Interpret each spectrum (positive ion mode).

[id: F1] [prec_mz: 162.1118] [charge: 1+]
mz 162.112 intens 1000 C7H16NO3+ precursor
mz 103.039 intens 142 C4H7O3+
mz 85.029 intens 109 C4H5O2+
mz 60.081 intens 107 C3H10N+
mz 116.070 intens 51 C5H10NO2+
mz 102.055 intens 34 C4H8NO2+
mz 89.060 intens 30 C4H9O2+
mz 102.092 intens 30 C5H12NO+
mz 69.034 intens 28 C4H5O+
mz 88.040 intens 26 C3H6NO2+
mz 57.071 intens 18 C4H9+
mz 105.034 intens 18
mz 98.060 intens 18 C5H8NO+
mz 144.065 intens 17
mz 97.028 intens 16
mz 73.029 intens 13 C3H5O2+
mz 61.029 intens 12 C2H5O2+
mz 84.960 intens 11
mz 74.024 intens 11 C2H4NO2+
mz 99.044 intens 11 C5H7O2+
mz 74.060 intens 10 C3H8NO+
END
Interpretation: The ion is C7H16NO3+. Estimated probability 1.00. Observed at 1.9 min.

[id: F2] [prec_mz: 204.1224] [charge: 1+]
mz 85.029 intens 1000 C4H5O2+
mz 204.122 intens 452 C9H18NO4+ precursor
mz 60.081 intens 163 C3H10N+
mz 116.071 intens 113 C5H10NO2+
mz 84.081 intens 101 C5H10N+
mz 70.066 intens 88 C4H8N+
mz 145.049 intens 87 C6H9O4+
mz 88.087 intens 64
mz 158.128 intens 59
mz 129.102 intens 48
mz 144.102 intens 45 C7H14NO2+
END
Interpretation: The ion is C9H18NO4+. Estimated probability 1.00. Observed at 1.3 min.
Ranked candidates for C9H18NO4 [M+H]+: Acetylcarnitine, CC(=O)OC(CC(=O)O)C[N+](C)(C)C 30%; none of these 70%

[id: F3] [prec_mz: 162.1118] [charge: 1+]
mz 162.112 intens 1000 C7H16NO3+ precursor
mz 118.086 intens 262 C5H12NO2+
mz 103.039 intens 115 C4H7O3+
mz 60.081 intens 96 C3H10N+
mz 116.071 intens 48 C5H10NO2+
mz 102.091 intens 31 C5H12NO+
mz 85.029 intens 31 C4H5O2+
mz 88.040 intens 29 C3H6NO2+
mz 102.055 intens 27 C4H8NO2+
mz 148.060 intens 25
mz 156.042 intens 20
mz 119.089 intens 15
mz 138.054 intens 12
mz 74.024 intens 12 C2H4NO2+
mz 130.049 intens 12
mz 147.076 intens 11
END
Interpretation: The ion is C7H16NO3+. Estimated probability 1.00. Observed at 1.5 min.

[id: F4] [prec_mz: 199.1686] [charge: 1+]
mz 69.034 intens 1000 C4H5O+
mz 69.070 intens 517 C5H9+
mz 147.065 intens 458
mz 111.117 intens 284 C8H15+
mz 129.054 intens 241
mz 83.050 intens 224 C5H7O+
mz 111.044 intens 199
mz 165.075 intens 196
mz 99.044 intens 170 C5H7O2+
mz 85.029 intens 133 C4H5O2+
mz 183.086 intens 100
mz 98.984 intens 92
mz 74.097 intens 88
mz 87.044 intens 88 C4H7O2+
mz 57.034 intens 57 C3H5O+
mz 61.029 intens 54 C2H5O2+
mz 81.034 intens 52 C5H5O+
mz 100.989 intens 52
mz 83.086 intens 50 C6H11+
mz 163.086 intens 43
END
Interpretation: The ion is C12H23O2+. Estimated probability 0.91. Observed at 2.1 min.

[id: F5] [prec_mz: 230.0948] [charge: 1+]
mz 127.032 intens 1000 C5H7N2S+
mz 186.105 intens 635 C8H16N3S+
mz 60.081 intens 304 C3H10N+
mz 116.071 intens 199 C5H10NO2+
mz 86.097 intens 165 C5H12N+
mz 70.066 intens 149 C4H8N+
mz 230.095 intens 143 C9H16N3O2S+ precursor
mz 72.081 intens 73 C4H10N+
mz 85.029 intens 73 C4H5O2+
mz 187.109 intens 42
END
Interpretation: The ion is C9H16N3O2S+. Class: Carboxylic acids and derivatives. Estimated probability 1.00. Observed at 2.0 min.

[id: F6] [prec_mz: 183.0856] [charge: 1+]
mz 69.034 intens 1000 C4H5O+
mz 104.107 intens 259
mz 83.050 intens 240 C5H7O+
mz 85.029 intens 177 C4H5O2+
mz 111.044 intens 151 C6H7O2+
mz 99.044 intens 138 C5H7O2+
mz 147.065 intens 98 C6H11O4+
mz 129.054 intens 93 C6H9O3+
mz 113.964 intens 87
mz 87.044 intens 79 C4H7O2+
mz 61.029 intens 65 C2H5O2+
mz 57.034 intens 65 C3H5O+
mz 105.034 intens 47
mz 98.984 intens 46
mz 81.034 intens 44 C5H5O+
mz 71.050 intens 40 C4H7O+
END
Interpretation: Level 3: C6H14O6 | [M+H]+ | Mannitol or isomer | OCC(O)C(O)C(O)C(O)CO. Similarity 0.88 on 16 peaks. Observed at 2.4 min.

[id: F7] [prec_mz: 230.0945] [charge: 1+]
mz 127.032 intens 1000 C5H7N2S+
mz 186.105 intens 645 C8H16N3S+
mz 60.081 intens 234 C3H10N+
mz 116.071 intens 234 C5H10NO2+
mz 70.065 intens 213 C4H8N+
mz 86.097 intens 121 C5H12N+
mz 113.964 intens 115 C3NO2S+
mz 85.029 intens 103 C4H5O2+
mz 95.086 intens 94 C7H11+
mz 72.081 intens 89 C4H10N+
mz 67.055 intens 81 C5H7+
mz 149.096 intens 80
mz 184.064 intens 79
mz 109.101 intens 71 C8H13+
mz 123.080 intens 71 C8H11O+
mz 137.058 intens 68
mz 165.054 intens 64
mz 83.050 intens 64 C5H7O+
mz 107.086 intens 63 C8H11+
mz 121.065 intens 62 C8H9O+
mz 114.092 intens 61 C6H12NO+
mz 151.039 intens 60
END
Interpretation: The ion is C9H16N3O2S+. Estimated probability 1.00. Observed at 3.1 min.

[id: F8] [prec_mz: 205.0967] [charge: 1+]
mz 188.070 intens 1000 C11H10NO2+
mz 146.060 intens 598 C9H8NO+
mz 149.023 intens 172
mz 189.074 intens 89
mz 159.091 intens 79 C10H11N2+
mz 144.080 intens 78 C10H10N+
END
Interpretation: Putatively Tryptophan (C11H12N2O2, [M+H]+): NC(Cc1c[nH]c2ccccc12)C(=O)O The spectrum does not separate it from O=C(O)CNCc1c[nH]c2ccccc12. Observed at 2.7 min.

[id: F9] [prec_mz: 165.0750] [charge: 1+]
mz 69.034 intens 1000 C4H5O+
mz 85.029 intens 349 C4H5O2+
mz 83.050 intens 342 C5H7O+
mz 165.076 intens 264 C6H13O5+ precursor
mz 147.065 intens 201 C6H11O4+
mz 111.044 intens 199 C6H7O2+
mz 99.044 intens 194 C5H7O2+
mz 74.024 intens 179
mz 100.076 intens 135
mz 129.054 intens 135 C6H9O3+
mz 61.029 intens 106 C2H5O2+
mz 81.034 intens 104 C5H5O+
mz 57.034 intens 98 C3H5O+
mz 101.060 intens 93 C5H9O2+
mz 60.081 intens 76
mz 71.050 intens 71 C4H7O+
mz 87.045 intens 67 C4H7O2+
mz 102.055 intens 64
mz 80.050 intens 62
mz 148.076 intens 59
mz 105.043 intens 55
mz 149.026 intens 52
END
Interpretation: The ion is C6H13O5+. Estimated probability 1.00. Observed at 1.5 min.

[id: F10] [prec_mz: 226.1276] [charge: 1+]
mz 85.029 intens 1000 C4H5O2+
mz 124.039 intens 579
mz 103.039 intens 578 C4H7O3+
mz 145.049 intens 258 C6H9O4+
mz 127.039 intens 253 C6H7O3+
mz 97.029 intens 244 C5H5O2+
mz 61.029 intens 162 C2H5O2+
mz 69.034 intens 144 C4H5O+
mz 91.039 intens 107 C3H7O3+
mz 81.034 intens 107 C5H5O+
mz 96.045 intens 97
mz 109.028 intens 93 C6H5O2+
mz 163.060 intens 78 C6H11O5+
mz 99.044 intens 59 C5H7O2+
mz 73.029 intens 54 C3H5O2+
mz 57.034 intens 52 C3H5O+
END
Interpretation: The ion is C8H20NO6+. Class: Organooxygen compounds. Estimated probability 1.00. Observed at 1.9 min.

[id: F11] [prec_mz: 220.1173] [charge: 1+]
mz 139.075 intens 1000 C8H11O2+
mz 167.070 intens 604 C9H11O3+
mz 111.080 intens 272 C7H11O+
mz 185.080 intens 255 C9H13O4+
mz 156.065 intens 194 C7H10NO3+
mz 184.060 intens 182
mz 90.055 intens 160
mz 93.070 intens 148 C7H9+
mz 121.065 intens 105 C8H9O+
mz 202.107 intens 96 C9H16NO4+
mz 125.060 intens 96 C7H9O2+
mz 70.066 intens 89
mz 202.071 intens 78
mz 220.118 intens 75 C9H18NO5+ precursor
mz 140.078 intens 41
END
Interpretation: Ion C9H18NO5+, likely [M+NH4]+ of C9H14O5; structure open. Estimated probability 0.94. Observed at 2.8 min.
Ranked candidates for C9H14O5 [M+NH4]+: 5-oxononanedioic acid, O=C(O)CCCC(=O)CCCC(=O)O 6%; 4-oxononanedioic acid, O=C(O)CCCCC(=O)CCC(=O)O 5%; none of these 89%

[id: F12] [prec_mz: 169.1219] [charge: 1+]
mz 107.086 intens 1000 C8H11+
mz 123.117 intens 583 C9H15+
mz 81.070 intens 491 C6H9+
mz 109.101 intens 472 C8H13+
mz 93.070 intens 458 C7H9+
mz 109.065 intens 431 C7H9O+
mz 133.101 intens 373 C10H13+
mz 151.111 intens 324 C10H15O+
mz 95.086 intens 294 C7H11+
mz 123.080 intens 267 C8H11O+
mz 69.034 intens 243 C4H5O+
mz 105.070 intens 241 C8H9+
mz 99.044 intens 226 C5H7O2+
mz 169.122 intens 211 C10H17O2+ precursor
mz 151.039 intens 189
mz 152.070 intens 187
mz 95.049 intens 184 C6H7O+
mz 110.060 intens 176
mz 151.075 intens 176
mz 134.060 intens 132
mz 123.044 intens 87
mz 109.028 intens 86
END
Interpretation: The ion is C10H17O2+. Estimated probability 1.00. Observed at 3.1 min.

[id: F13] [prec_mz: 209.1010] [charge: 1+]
mz 85.029 intens 1000 C4H5O2+
mz 81.034 intens 361 C5H5O+
mz 69.034 intens 288 C4H5O+
mz 136.075 intens 277
mz 129.018 intens 259 C5H5O4+
mz 127.039 intens 239 C6H7O3+
mz 97.029 intens 195 C5H5O2+
mz 109.028 intens 187 C6H5O2+
mz 61.029 intens 143 C2H5O2+
mz 139.002 intens 127
mz 99.044 intens 111 C5H7O2+
mz 164.107 intens 84
mz 165.055 intens 76
mz 157.013 intens 74
mz 95.049 intens 70 C6H7O+
mz 57.034 intens 70 C3H5O+
mz 151.075 intens 70
mz 73.029 intens 69 C3H5O2+
mz 145.049 intens 68 C6H9O4+
mz 123.044 intens 64 C7H7O2+
mz 119.049 intens 55 C8H7O+
END
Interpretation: Ion C8H17O6+, likely [M+H]+ of C8H16O6; structure open. Class: Organooxygen compounds. Estimated probability 0.96. Observed at 1.9 min.

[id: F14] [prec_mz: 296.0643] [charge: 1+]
mz 104.107 intens 1000 C5H14NO+
mz 86.097 intens 406 C5H12N+
mz 136.075 intens 379 C8H10NO+
mz 120.081 intens 304 C8H10N+
mz 132.102 intens 267 C6H14NO2+
mz 236.992 intens 238 C5H11KO6P+
mz 148.060 intens 191
mz 130.050 intens 151 C5H8NO3+
mz 184.064 intens 128
mz 84.045 intens 115 C4H6NO+
mz 176.107 intens 82
mz 114.092 intens 79 C6H12NO+
mz 118.086 intens 66 C5H12NO2+
mz 70.066 intens 63 C4H8N+
mz 296.065 intens 63 C8H20KNO6P+ precursor
END
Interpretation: [M+K]+ of C8H20NO6P: Glycero-3-phosphocholine, C[N+](C)(C)CCOP(=O)([O-])OCC(O)CO, or an isomer much like it. Estimated probability 0.95. Observed at 1.6 min.

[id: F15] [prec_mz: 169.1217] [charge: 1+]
mz 107.086 intens 1000 C8H11+
mz 123.080 intens 515 C8H11O+
mz 123.116 intens 487 C9H15+
mz 81.070 intens 448 C6H9+
mz 109.101 intens 443 C8H13+
mz 95.086 intens 378 C7H11+
mz 109.065 intens 375 C7H9O+
mz 93.070 intens 359 C7H9+
mz 69.034 intens 338 C4H5O+
mz 151.111 intens 330 C10H15O+
mz 151.086 intens 281
mz 99.044 intens 252 C5H7O2+
mz 133.101 intens 244 C10H13+
mz 105.070 intens 238 C8H9+
mz 151.075 intens 236
mz 152.070 intens 231
mz 123.044 intens 230
mz 107.049 intens 222 C7H7O+
mz 79.055 intens 205 C6H7+
mz 67.055 intens 205 C5H7+
mz 95.049 intens 203 C6H7O+
mz 57.034 intens 200 C3H5O+
END
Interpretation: The ion is C10H17O2+. Estimated probability 1.00. Observed at 2.4 min.

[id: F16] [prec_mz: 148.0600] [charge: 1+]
mz 84.045 intens 1000 C4H6NO+
mz 130.050 intens 312 C5H8NO3+
mz 102.055 intens 223 C4H8NO2+
mz 148.060 intens 72 C5H10NO4+ precursor
mz 85.048 intens 60
mz 131.053 intens 42
END
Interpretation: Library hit: glutamic acid; C5H9NO4; [M+H]+; NC(CCC(=O)O)C(=O)O. A positional isomer or stereoisomer could give the same spectrum. Observed at 1.4 min.

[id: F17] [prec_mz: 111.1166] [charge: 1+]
mz 69.070 intens 1000 C5H9+
mz 55.055 intens 365 C4H7+
mz 83.050 intens 315
mz 93.070 intens 298
mz 67.055 intens 201 C5H7+
mz 56.965 intens 199
mz 91.054 intens 95
mz 88.004 intens 76
mz 95.049 intens 72
mz 55.018 intens 70
mz 65.039 intens 68
mz 70.066 intens 61
mz 69.034 intens 57
mz 83.061 intens 56
mz 81.070 intens 48 C6H9+
mz 79.018 intens 46
mz 83.086 intens 44 C6H11+
END
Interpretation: The ion is C8H15+. Estimated probability 1.00. Observed at 2.6 min.

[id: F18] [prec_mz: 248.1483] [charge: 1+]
mz 85.029 intens 1000 C4H5O2+
mz 248.149 intens 690 C11H22NO5+ precursor
mz 103.039 intens 166 C4H7O3+
mz 189.076 intens 151 C8H13O5+
mz 60.081 intens 142 C3H10N+
mz 72.081 intens 59 C4H10N+
mz 148.060 intens 57 C5H10NO4+
mz 74.061 intens 53 C3H8NO+
mz 87.044 intens 49 C4H7O2+
mz 104.107 intens 45 C5H14NO+
mz 145.049 intens 42 C6H9O4+
END
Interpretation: Level 3: CAR 4:0;O | C11H21NO5 | [M+H]+. Observed at 1.4 min.

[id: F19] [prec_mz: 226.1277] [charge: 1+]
mz 85.029 intens 1000 C4H5O2+
mz 127.039 intens 338 C6H7O3+
mz 145.049 intens 312 C6H9O4+
mz 97.029 intens 310 C5H5O2+
mz 114.091 intens 218
mz 69.034 intens 198 C4H5O+
mz 81.034 intens 198 C5H5O+
mz 61.029 intens 186 C2H5O2+
mz 91.039 intens 130 C3H7O3+
mz 95.086 intens 130 C7H11+
mz 208.095 intens 115
mz 99.044 intens 76 C5H7O2+
mz 109.028 intens 71 C6H5O2+
mz 103.039 intens 68 C4H7O3+
mz 81.070 intens 65 C6H9+
mz 141.091 intens 60
mz 151.028 intens 56
mz 87.044 intens 55 C4H7O2+
mz 208.132 intens 53
mz 107.086 intens 51
mz 124.040 intens 48
mz 163.060 intens 47 C6H11O5+
END
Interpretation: The ion is C8H20NO6+. Class: Organooxygen compounds. Estimated probability 1.00. Observed at 3.1 min.

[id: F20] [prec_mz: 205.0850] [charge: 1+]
mz 149.023 intens 1000 C8H5O3+
mz 85.029 intens 422 C4H5O2+
mz 186.957 intens 260
mz 138.066 intens 241
mz 138.054 intens 217
mz 87.044 intens 195 C4H7O2+
mz 178.072 intens 156
mz 171.065 intens 128
mz 57.070 intens 102 C4H9+
mz 144.065 intens 97
mz 125.059 intens 86 C7H9O2+
mz 81.070 intens 86 C6H9+
mz 84.044 intens 85
mz 111.044 intens 80 C6H7O2+
mz 153.054 intens 71 C8H9O3+
mz 187.916 intens 48
mz 176.973 intens 46
mz 97.065 intens 45 C6H9O+
mz 126.055 intens 44
mz 164.044 intens 44
mz 97.029 intens 42 C5H5O2+
mz 186.111 intens 41
END
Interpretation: The ion is C12H13O3+. Estimated probability 0.96. Observed at 2.3 min.
Ranked candidates for C12H14O4 [M+H-H2O]+: Monobutyl phthalate, CCCCOC(=O)c1ccccc1C(=O)O 26%; Diethyl phthalate, CCOC(=O)c1ccccc1C(=O)OCC 6%; none of these 68%

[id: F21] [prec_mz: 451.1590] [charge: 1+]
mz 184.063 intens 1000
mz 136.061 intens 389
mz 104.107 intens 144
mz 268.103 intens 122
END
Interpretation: Unknown. Observed at 1.5 min.

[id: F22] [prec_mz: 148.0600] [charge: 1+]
mz 84.045 intens 1000 C4H6NO+
mz 130.050 intens 324 C5H8NO3+
mz 102.055 intens 248 C4H8NO2+
mz 121.028 intens 211
mz 73.065 intens 106
mz 148.060 intens 77 C5H10NO4+ precursor
mz 59.050 intens 53
mz 85.048 intens 52
mz 67.055 intens 40
END
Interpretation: glutamic acid, C5H9NO4, [M+H]+, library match (level 2). SMILES NC(CCC(=O)O)C(=O)O. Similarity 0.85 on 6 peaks. Observed at 2.4 min.

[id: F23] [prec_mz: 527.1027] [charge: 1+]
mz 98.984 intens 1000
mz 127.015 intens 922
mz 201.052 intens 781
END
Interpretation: Unknown. Observed at 2.5 min.

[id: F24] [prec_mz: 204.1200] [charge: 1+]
mz 85.029 intens 1000 C4H5O2+
mz 204.122 intens 850 C9H18NO4+ precursor
mz 138.055 intens 273 C7H8NO2+
mz 60.081 intens 184 C3H10N+
mz 145.049 intens 119 C6H9O4+
mz 86.097 intens 93 C5H12N+
mz 126.055 intens 75 C6H8NO2+
mz 144.065 intens 70 C6H10NO3+
mz 132.101 intens 61 C6H14NO2+
mz 144.101 intens 49 C7H14NO2+
mz 72.081 intens 47 C4H10N+
END
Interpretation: The ion is C9H18NO4+. Estimated probability 0.92. Observed at 1.6 min.

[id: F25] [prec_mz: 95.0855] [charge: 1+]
mz 95.086 intens 1000 C7H11+ precursor
mz 67.055 intens 983 C5H7+
mz 93.070 intens 144
mz 65.039 intens 89 C5H5+
mz 55.055 intens 67 C4H7+
mz 68.050 intens 45
END
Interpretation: The ion is C7H11+. Estimated probability 1.00. Observed at 2.9 min.

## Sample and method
The study covers: Bacteria, Fungi
Mass spectrometer: Q Exactive Plus
Study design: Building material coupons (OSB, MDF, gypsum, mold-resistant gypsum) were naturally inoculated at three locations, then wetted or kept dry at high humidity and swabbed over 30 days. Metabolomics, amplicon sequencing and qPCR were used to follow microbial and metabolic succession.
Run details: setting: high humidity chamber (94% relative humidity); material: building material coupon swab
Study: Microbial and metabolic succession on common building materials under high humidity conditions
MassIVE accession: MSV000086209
